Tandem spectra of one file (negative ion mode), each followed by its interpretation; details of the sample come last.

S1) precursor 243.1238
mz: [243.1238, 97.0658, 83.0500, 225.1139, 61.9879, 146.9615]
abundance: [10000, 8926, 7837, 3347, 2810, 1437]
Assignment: Ion formula C12H19O5-; adduct and structure open.
Peak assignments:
83.0500 C5H7O- loss of C7H12O4
97.0658 C6H9O- loss of C6H10O4
225.1139 C12H17O4- loss of H2O
243.1238 C12H19O5- precursor

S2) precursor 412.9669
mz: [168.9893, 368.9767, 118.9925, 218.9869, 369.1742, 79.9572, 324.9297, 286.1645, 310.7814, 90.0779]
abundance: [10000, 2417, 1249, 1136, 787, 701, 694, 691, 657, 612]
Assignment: Not annotated.

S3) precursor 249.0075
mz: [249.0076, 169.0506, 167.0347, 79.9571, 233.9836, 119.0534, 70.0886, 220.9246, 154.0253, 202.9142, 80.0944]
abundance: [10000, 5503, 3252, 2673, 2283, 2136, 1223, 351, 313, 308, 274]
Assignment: Ion C8H9O7S-, likely [M-H]- of C8H10O7S; structure open. Class: Organic sulfuric acids and derivatives.
Peak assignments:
167.0347 C8H7O4- loss of H2O3S
169.0506 C8H9O4- loss of SO3
233.9836 C7H6O7S-•
249.0076 C8H9O7S- precursor

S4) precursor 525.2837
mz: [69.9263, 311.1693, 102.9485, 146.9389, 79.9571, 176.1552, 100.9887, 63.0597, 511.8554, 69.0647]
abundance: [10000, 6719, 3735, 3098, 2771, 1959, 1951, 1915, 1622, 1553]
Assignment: Not annotated.

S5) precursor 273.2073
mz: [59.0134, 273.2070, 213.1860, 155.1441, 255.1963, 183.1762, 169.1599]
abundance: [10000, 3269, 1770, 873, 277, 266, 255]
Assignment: Ion formula C15H29O4-; adduct and structure open.
Peak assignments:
59.0134 C2H3O2-
155.1441 C10H19O- loss of C5H10O3
213.1860 C13H25O2- loss of C2H4O2
273.2070 C15H29O4- precursor

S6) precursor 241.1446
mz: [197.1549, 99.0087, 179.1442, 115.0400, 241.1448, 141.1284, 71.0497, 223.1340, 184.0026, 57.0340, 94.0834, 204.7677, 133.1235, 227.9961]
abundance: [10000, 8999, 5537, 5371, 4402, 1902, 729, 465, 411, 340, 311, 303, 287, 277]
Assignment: Ion C13H21O4-, likely [M-H]- of C13H22O4; structure open.
Candidates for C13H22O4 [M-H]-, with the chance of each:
CCCCCCCC(=O)CC(=O)CCC(=O)O (in silico), p=0.17
other, p=0.83
Peak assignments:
71.0497 C4H7O- loss of C9H14O3
99.0087 C4H3O3- loss of C9H18O
115.0400 C5H7O3- loss of C8H14O
141.1284 C9H17O- loss of C4H4O3
179.1442 C12H19O- loss of CH2O3
197.1549 C12H21O2- loss of CO2
223.1340 C13H19O3- loss of H2O
241.1448 C13H21O4- precursor

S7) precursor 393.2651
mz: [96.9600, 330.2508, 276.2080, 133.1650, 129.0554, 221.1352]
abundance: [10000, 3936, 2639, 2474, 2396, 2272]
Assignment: Unassigned.

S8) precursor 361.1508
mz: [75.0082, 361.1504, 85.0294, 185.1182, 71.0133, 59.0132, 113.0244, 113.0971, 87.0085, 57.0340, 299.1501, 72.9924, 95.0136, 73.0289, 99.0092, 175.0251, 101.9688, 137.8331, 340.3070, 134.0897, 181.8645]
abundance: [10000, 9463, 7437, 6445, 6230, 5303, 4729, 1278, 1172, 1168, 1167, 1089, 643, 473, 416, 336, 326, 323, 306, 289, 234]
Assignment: Ion C16H25O9-, likely [M-H]- of C16H26O9; structure open.
Peak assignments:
57.0340 C3H5O-
59.0132 C2H3O2-
71.0133 C3H3O2-
72.9924 C2HO3-
73.0289 C3H5O2-
75.0082 C2H3O3-
85.0294 C4H5O2-
87.0085 C3H3O3-
95.0136 C5H3O2-
99.0092 C4H3O3-
113.0244 C5H5O3-
113.0971 C7H13O-
185.1182 C10H17O3- loss of C6H8O6
299.1501 C15H23O6- loss of CH2O3
361.1504 C16H25O9- precursor

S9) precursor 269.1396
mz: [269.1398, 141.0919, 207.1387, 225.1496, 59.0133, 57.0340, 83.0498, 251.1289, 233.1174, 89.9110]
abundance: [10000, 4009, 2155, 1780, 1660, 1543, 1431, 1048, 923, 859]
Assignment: Ion C14H21O5-, likely [M-H]- of C14H22O5; structure open.
Peak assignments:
57.0340 C3H5O-
59.0133 C2H3O2-
83.0498 C5H7O- loss of C9H14O4
141.0919 C8H13O2- loss of C6H8O3
207.1387 C13H19O2- loss of CH2O3
225.1496 C13H21O3- loss of CO2
233.1174 C14H17O3- loss of 2 H2O
251.1289 C14H19O4- loss of H2O
269.1398 C14H21O5- precursor

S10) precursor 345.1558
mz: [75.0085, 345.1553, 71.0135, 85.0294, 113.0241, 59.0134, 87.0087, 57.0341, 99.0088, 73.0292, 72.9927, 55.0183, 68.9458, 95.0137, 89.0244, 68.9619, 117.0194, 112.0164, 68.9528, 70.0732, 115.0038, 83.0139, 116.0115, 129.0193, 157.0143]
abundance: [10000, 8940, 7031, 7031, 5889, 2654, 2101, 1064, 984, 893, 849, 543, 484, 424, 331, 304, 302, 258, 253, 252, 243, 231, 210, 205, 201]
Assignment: Ion C16H25O8-, likely [M-H]- of C16H26O8; structure open.
Peak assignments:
55.0183 C3H3O-
57.0341 C3H5O-
59.0134 C2H3O2-
71.0135 C3H3O2-
72.9927 C2HO3-
73.0292 C3H5O2-
75.0085 C2H3O3-
85.0294 C4H5O2-
87.0087 C3H3O3-
95.0137 C5H3O2-
99.0088 C4H3O3-
113.0241 C5H5O3-
345.1553 C16H25O8- precursor
